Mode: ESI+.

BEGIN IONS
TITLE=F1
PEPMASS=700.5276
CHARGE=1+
95.083 4
107.085 4 C8H11+
184.074 18
266.280 8
279.267 12 C19H35O+
311.257 4 C19H35O3+
337.271 100 C21H37O3+
338.277 19
339.287 33 C21H39O3+
340.287 9
364.260 20 C18H39NO4P+
365.263 5
438.296 8 C21H45NO6P+
559.506 5 C37H67O3+
561.526 5 C37H69O3+
563.534 4
END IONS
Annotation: Ion C39H75NO7P+, likely [M+H]+ of C39H74NO7P; structure open. Estimated probability 0.95. tR 9.3 min.

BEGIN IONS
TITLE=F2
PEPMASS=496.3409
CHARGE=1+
104.107 8 C5H14NO+
121.103 9
129.104 8
143.006 6
156.083 10
163.116 9
173.018 8
184.072 100
185.070 10
186.167 8
203.019 8
222.881 7
231.128 8
237.215 7
240.129 8
244.256 8
245.058 8
250.178 7 C15H24NO2+
253.152 7
256.875 8
268.266 8
288.293 11
313.291 8
321.232 8
326.962 9
340.135 7
342.099 7
342.173 8
354.220 7
369.136 8
381.214 7
437.183 7
438.188 7
439.133 7
453.160 7
476.328 7
END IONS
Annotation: Level 3: LPC 16:0 | C24H50NO7P | [M+H]+. tR 5.6 min.

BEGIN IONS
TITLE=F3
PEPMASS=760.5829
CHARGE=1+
149.043 8
151.089 4
182.210 4
184.072 100
185.074 7
221.080 5 C12H13O4+
251.125 4
299.060 10
300.061 9
355.070 5
359.015 7
429.092 4
480.549 11 C33H70N+
482.530 13 C32H68NO+
494.562 7 C34H72N+
506.114 4
577.558 5
643.528 5 C41H71O5+
758.641 4
760.584 6 C42H83NO8P+ (precursor)
END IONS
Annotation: phosphatidylcholine; PC 34:1; C42H82NO8P; [M+H]+. Only the total of carbons and double bonds is known. tR 12.5 min.

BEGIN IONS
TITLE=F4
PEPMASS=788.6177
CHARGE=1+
51.922 7
102.965 8
125.001 7
164.006 7
176.888 8
184.004 10
184.072 100
184.113 9
185.076 17
207.144 11
227.058 8
263.077 7
267.255 6
309.174 7
310.756 7
338.952 7
339.296 8
358.930 7
374.279 8 C20H41NO3P+
385.050 6
386.096 10
402.336 10 C26H44NO2+
471.253 7
501.110 9
516.310 8
526.311 8
533.192 6
537.902 6
552.943 8
559.008 7
605.548 20 C39H73O4+
605.647 6
606.546 9 C38H72NO4+
620.149 7
628.767 7
675.620 6
END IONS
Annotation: Lipid: PC 36:1 (C44H86NO8P, [M+H]+). Sum composition; the individual chains are not resolved. tR 5.8 min.

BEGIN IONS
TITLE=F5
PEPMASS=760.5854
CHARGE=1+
146.985 4
149.047 4
184.073 100
281.050 6
282.053 4
299.065 10
301.061 5
355.068 14
359.030 4
415.030 5
415.800 4
429.087 5
432.076 4
480.548 17 C33H70N+
481.556 4
482.532 9
483.541 8
494.564 6 C34H72N+
495.565 6
505.108 4
758.859 5
760.585 7 C42H83NO8P+ (precursor)
END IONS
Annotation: Ion C42H83NO8P+, likely [M+H]+ of C42H82NO8P; structure open. Estimated probability 1.00. tR 12.5 min.

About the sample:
Organism listed for the study: Pseudomonas aeruginosa group
Instrument: maXis
Material: sputum (uncultured)
Title: WinCF pH Experiments
